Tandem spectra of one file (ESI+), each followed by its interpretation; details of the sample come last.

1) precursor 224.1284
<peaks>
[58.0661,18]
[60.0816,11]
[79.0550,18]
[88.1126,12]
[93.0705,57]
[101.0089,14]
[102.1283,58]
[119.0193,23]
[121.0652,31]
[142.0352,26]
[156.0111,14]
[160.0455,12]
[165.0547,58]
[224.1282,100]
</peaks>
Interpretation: Ion formula C12H18NO3+; adduct and structure open. RT = 3.5 min.
Annotated peaks: 58.0661 C3H8N+ | 60.0816 C3H10N+ | 79.0550 C6H7+ | 88.1126 C5H14N+ | 93.0705 C7H9+ | 121.0652 C8H9O+ | 165.0547 C9H9O3+ (C3H9N lost) | 224.1282 precursor

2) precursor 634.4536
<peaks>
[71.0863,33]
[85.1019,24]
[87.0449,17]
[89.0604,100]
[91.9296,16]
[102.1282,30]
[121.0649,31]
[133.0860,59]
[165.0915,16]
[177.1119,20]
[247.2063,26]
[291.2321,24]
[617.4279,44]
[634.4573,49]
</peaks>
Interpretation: Ion formula C33H64NO10+; adduct and structure open. RT = 3.4 min.
Annotated peaks: 71.0863 C5H11+ | 85.1019 C6H13+ | 87.0449 C4H7O2+ | 89.0604 C4H9O2+ | 121.0649 C8H9O+ | 133.0860 C6H13O3+ | 165.0915 C10H13O2+ | 177.1119 C8H17O4+ | 247.2063 C17H27O+ | 291.2321 C19H31O2+ | 617.4279 C33H61O10+ (NH3 lost) | 634.4573 precursor

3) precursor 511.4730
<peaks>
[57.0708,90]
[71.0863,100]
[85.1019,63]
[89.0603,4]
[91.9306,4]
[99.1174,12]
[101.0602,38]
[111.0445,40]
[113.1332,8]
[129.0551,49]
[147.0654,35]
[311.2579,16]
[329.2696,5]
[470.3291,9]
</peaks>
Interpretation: Ion formula C32H63O4+; adduct and structure open. RT = 3.5 min.
Annotated peaks: 57.0708 C4H9+ | 71.0863 C5H11+ | 85.1019 C6H13+ | 99.1174 C7H15+ | 101.0602 C5H9O2+ | 111.0445 C6H7O2+ | 113.1332 C8H17+ | 129.0551 C6H9O3+ | 147.0654 C6H11O4+ | 311.2579 C19H35O3+ | 329.2696 C19H37O4+

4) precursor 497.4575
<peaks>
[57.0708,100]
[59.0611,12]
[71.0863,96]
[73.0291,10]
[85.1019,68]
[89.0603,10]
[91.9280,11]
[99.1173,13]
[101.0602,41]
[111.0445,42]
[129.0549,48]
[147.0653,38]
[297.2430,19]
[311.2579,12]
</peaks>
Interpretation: Ion formula C31H61O4+; adduct and structure open. Class: Fatty Acyls. RT = 3.2 min.
Annotated peaks: 57.0708 C4H9+ | 71.0863 C5H11+ | 73.0291 C3H5O2+ | 85.1019 C6H13+ | 99.1173 C7H15+ | 101.0602 C5H9O2+ | 111.0445 C6H7O2+ | 129.0549 C6H9O3+ | 147.0653 C6H11O4+ | 297.2430 C18H33O3+ | 311.2579 C19H35O3+

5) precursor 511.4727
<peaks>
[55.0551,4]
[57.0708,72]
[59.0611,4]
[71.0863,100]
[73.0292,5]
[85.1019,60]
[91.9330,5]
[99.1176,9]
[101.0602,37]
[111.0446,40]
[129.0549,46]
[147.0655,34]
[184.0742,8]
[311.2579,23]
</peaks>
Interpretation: Ion formula C32H63O4+; adduct and structure open. Class: Fatty Acyls. RT = 3.2 min.
Annotated peaks: 55.0551 C4H7+ | 57.0708 C4H9+ | 71.0863 C5H11+ | 73.0292 C3H5O2+ | 85.1019 C6H13+ | 99.1176 C7H15+ | 101.0602 C5H9O2+ | 111.0446 C6H7O2+ | 129.0549 C6H9O3+ | 147.0655 C6H11O4+ | 311.2579 C19H35O3+

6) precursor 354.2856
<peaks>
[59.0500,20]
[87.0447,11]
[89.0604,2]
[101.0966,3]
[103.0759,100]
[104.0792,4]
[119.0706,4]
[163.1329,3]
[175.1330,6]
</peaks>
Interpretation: Likely formula C17H36O6 ([M+NH4]+, ion C17H40NO6+). RT = 3.5 min.
Structure candidates for C17H36O6 [M+NH4]+, most likely first: CCCCOCCOCCOCOCCOCCOCCCC (42%) | other (58%)
Annotated peaks: 59.0500 C3H7O+ | 87.0447 C4H7O2+ | 103.0759 C5H11O2+ | 175.1330 C9H19O3+

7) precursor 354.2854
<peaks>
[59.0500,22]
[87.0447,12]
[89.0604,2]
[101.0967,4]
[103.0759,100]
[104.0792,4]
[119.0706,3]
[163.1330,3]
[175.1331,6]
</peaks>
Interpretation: Likely formula C17H36O6 ([M+NH4]+, ion C17H40NO6+). RT = 3.2 min.
Structure candidates for C17H36O6 [M+NH4]+, most likely first: CCCCOCCOCCOCOCCOCCOCCCC (42%) | other (58%)
Annotated peaks: 59.0500 C3H7O+ | 87.0447 C4H7O2+ | 103.0759 C5H11O2+ | 175.1331 C9H19O3+

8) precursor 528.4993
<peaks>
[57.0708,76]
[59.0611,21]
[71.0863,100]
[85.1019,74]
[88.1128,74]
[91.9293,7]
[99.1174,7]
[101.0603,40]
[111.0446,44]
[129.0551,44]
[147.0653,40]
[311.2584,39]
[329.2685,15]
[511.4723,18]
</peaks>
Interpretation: Ion formula C32H66NO4+; adduct and structure open. Class: Fatty Acyls. RT = 3.4 min.
Annotated peaks: 57.0708 C4H9+ | 71.0863 C5H11+ | 85.1019 C6H13+ | 99.1174 C7H15+ | 101.0603 C5H9O2+ | 111.0446 C6H7O2+ | 129.0551 C6H9O3+ | 147.0653 C6H11O4+ | 329.2685 C19H37O4+ | 511.4723 C32H63O4+ (NH3 lost)

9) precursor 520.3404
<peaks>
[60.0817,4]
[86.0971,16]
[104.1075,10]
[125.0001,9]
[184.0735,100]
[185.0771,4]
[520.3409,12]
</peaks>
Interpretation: lysophosphatidylcholine; LPC 18:2; C26H50NO7P; [M+H]+. The chain is known only by its carbons and double bonds. RT = 3.2 min.
Annotated peaks: 86.0971 C5H12N+ | 104.1075 C5H14NO+ | 125.0001 C2H6O4P+ | 184.0735 C5H15NO4P+ | 520.3409 precursor

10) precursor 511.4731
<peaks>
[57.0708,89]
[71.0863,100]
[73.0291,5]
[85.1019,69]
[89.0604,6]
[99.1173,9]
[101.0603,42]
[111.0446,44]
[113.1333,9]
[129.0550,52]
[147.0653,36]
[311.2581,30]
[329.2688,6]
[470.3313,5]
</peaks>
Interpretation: Ion formula C32H63O4+; adduct and structure open. Class: Fatty Acyls. RT = 3.4 min.
Annotated peaks: 57.0708 C4H9+ | 71.0863 C5H11+ | 73.0291 C3H5O2+ | 85.1019 C6H13+ | 99.1173 C7H15+ | 101.0603 C5H9O2+ | 111.0446 C6H7O2+ | 113.1333 C8H17+ | 129.0550 C6H9O3+ | 147.0653 C6H11O4+ | 311.2581 C19H35O3+ | 329.2688 C19H37O4+

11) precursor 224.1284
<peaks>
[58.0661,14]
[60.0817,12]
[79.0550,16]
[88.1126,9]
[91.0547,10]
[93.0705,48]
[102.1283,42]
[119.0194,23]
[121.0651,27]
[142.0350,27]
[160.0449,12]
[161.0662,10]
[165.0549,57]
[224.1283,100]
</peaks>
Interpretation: Ion formula C12H18NO3+; adduct and structure open. RT = 3.4 min.
Annotated peaks: 58.0661 C3H8N+ | 60.0817 C3H10N+ | 79.0550 C6H7+ | 88.1126 C5H14N+ | 91.0547 C7H7+ | 93.0705 C7H9+ | 121.0651 C8H9O+ | 165.0549 C9H9O3+ (C3H9N lost) | 224.1283 precursor

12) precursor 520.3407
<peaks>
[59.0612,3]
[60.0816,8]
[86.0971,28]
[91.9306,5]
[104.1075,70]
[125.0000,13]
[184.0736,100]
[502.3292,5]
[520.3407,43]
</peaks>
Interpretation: lysophosphatidylcholine; LPC 18:2; C26H50NO7P; [M+H]+. The chain is known only by its carbons and double bonds. RT = 3.5 min.
Annotated peaks: 60.0816 C3H10N+ | 86.0971 C5H12N+ | 104.1075 C5H14NO+ | 125.0000 C2H6O4P+ | 184.0736 C5H15NO4P+ | 502.3292 C26H49NO6P+ (H2O lost) | 520.3407 precursor

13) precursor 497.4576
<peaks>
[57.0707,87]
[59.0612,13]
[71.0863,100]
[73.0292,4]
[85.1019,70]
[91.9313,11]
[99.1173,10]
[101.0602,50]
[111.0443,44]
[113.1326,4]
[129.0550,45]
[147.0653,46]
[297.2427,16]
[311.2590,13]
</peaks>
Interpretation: Ion formula C31H61O4+; adduct and structure open. Class: Fatty Acyls. RT = 3.5 min.
Annotated peaks: 57.0707 C4H9+ | 71.0863 C5H11+ | 73.0292 C3H5O2+ | 85.1019 C6H13+ | 99.1173 C7H15+ | 101.0602 C5H9O2+ | 111.0443 C6H7O2+ | 113.1326 C8H17+ | 129.0550 C6H9O3+ | 147.0653 C6H11O4+ | 297.2427 C18H33O3+ | 311.2590 C19H35O3+

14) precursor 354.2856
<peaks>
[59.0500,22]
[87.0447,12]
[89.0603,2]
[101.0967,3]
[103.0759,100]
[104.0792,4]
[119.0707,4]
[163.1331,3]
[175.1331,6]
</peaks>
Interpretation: Likely formula C17H36O6 ([M+NH4]+, ion C17H40NO6+). Class: Organooxygen compounds. RT = 3.4 min.
Structure candidates for C17H36O6 [M+NH4]+, most likely first: CCCCOCCOCCOCOCCOCCOCCCC (42%) | other (58%)
Annotated peaks: 59.0500 C3H7O+ | 87.0447 C4H7O2+ | 103.0759 C5H11O2+ | 175.1331 C9H19O3+

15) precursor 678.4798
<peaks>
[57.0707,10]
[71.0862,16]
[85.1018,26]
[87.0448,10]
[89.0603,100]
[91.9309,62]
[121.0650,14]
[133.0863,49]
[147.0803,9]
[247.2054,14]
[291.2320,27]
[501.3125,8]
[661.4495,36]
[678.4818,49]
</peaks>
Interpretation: Likely formula C35H64O11 ([M+NH4]+, ion C35H68NO11+). RT = 3.3 min.
Structure candidates for C35H64O11 [M+NH4]+, most likely first: CCCCCCCCCc1ccc(OCCOCCOCCOCCOCCOCCOCCOCCOCCOCCO)cc1 (49%) | CCCCCCCCCc1ccccc1OCCOCCOCCOCCOCCOCCOCCOCCOCCOCCO (5%) | CC(C)C(C)CC(C)(C)c1ccc(OCCOCCOCCOCCOCCOCCOCCOCCOCCOCCO)cc1 (3%) | other (43%)
Annotated peaks: 57.0707 C4H9+ | 71.0862 C5H11+ | 85.1018 C6H13+ | 87.0448 C4H7O2+ | 89.0603 C4H9O2+ | 121.0650 C8H9O+ | 133.0863 C6H13O3+ | 147.0803 C10H11O+ | 247.2054 C17H27O+ | 291.2320 C19H31O2+ | 678.4818 precursor

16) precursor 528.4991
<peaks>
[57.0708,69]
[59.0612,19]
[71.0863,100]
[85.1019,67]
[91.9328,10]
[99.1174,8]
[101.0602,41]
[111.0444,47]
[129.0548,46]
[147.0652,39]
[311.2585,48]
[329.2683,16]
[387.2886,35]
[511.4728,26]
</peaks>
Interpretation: Ion formula C32H66NO4+; adduct and structure open. RT = 3.3 min.
Annotated peaks: 57.0708 C4H9+ | 71.0863 C5H11+ | 85.1019 C6H13+ | 99.1174 C7H15+ | 101.0602 C5H9O2+ | 111.0444 C6H7O2+ | 129.0548 C6H9O3+ | 147.0652 C6H11O4+ | 329.2683 C19H37O4+ | 511.4728 C32H63O4+ (NH3 lost)

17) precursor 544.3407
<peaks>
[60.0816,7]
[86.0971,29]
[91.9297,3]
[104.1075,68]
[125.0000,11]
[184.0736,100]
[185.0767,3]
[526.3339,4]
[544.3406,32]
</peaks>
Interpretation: Fragments are those of a lysophosphatidylcholine. Mass fits LPC 20:4, C28H50NO7P, as [M+H]+. RT = 3.2 min.
Annotated peaks: 60.0816 C3H10N+ | 86.0971 C5H12N+ | 104.1075 C5H14NO+ | 125.0000 C2H6O4P+ | 184.0736 C5H15NO4P+ | 544.3406 precursor

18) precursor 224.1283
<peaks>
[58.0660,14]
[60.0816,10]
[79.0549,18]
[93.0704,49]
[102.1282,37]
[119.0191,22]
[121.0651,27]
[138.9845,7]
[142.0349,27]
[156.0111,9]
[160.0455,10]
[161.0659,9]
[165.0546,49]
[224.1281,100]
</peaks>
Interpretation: Ion formula C12H18NO3+; adduct and structure open. RT = 3.2 min.
Annotated peaks: 58.0660 C3H8N+ | 60.0816 C3H10N+ | 79.0549 C6H7+ | 93.0704 C7H9+ | 121.0651 C8H9O+ | 165.0546 C9H9O3+ (C3H9N lost) | 224.1281 precursor

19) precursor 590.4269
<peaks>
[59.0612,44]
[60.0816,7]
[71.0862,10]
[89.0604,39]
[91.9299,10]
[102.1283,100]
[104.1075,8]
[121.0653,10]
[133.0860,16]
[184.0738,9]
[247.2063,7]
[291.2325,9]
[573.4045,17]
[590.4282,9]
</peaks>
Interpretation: Ion formula C31H60NO9+; adduct and structure open. RT = 3.5 min.
Annotated peaks: 71.0862 C5H11+ | 121.0653 C8H9O+ | 247.2063 C17H27O+ | 291.2325 C19H31O2+ | 573.4045 C31H57O9+ (NH3 lost) | 590.4282 precursor

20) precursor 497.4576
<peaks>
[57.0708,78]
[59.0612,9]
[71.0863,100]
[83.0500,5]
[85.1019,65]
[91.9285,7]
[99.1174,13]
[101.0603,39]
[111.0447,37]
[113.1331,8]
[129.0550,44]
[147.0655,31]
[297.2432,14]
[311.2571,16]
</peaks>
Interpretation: Ion formula C31H61O4+; adduct and structure open. Class: Fatty Acyls. RT = 3.3 min.
Annotated peaks: 57.0708 C4H9+ | 71.0863 C5H11+ | 83.0500 C5H7O+ | 85.1019 C6H13+ | 99.1174 C7H15+ | 101.0603 C5H9O2+ | 111.0447 C6H7O2+ | 113.1331 C8H17+ | 129.0550 C6H9O3+ | 147.0655 C6H11O4+ | 297.2432 C18H33O3+ | 311.2571 C19H35O3+

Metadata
Sample origin: Homo sapiens
Mass spectrometer: Q-Exactive
Preparation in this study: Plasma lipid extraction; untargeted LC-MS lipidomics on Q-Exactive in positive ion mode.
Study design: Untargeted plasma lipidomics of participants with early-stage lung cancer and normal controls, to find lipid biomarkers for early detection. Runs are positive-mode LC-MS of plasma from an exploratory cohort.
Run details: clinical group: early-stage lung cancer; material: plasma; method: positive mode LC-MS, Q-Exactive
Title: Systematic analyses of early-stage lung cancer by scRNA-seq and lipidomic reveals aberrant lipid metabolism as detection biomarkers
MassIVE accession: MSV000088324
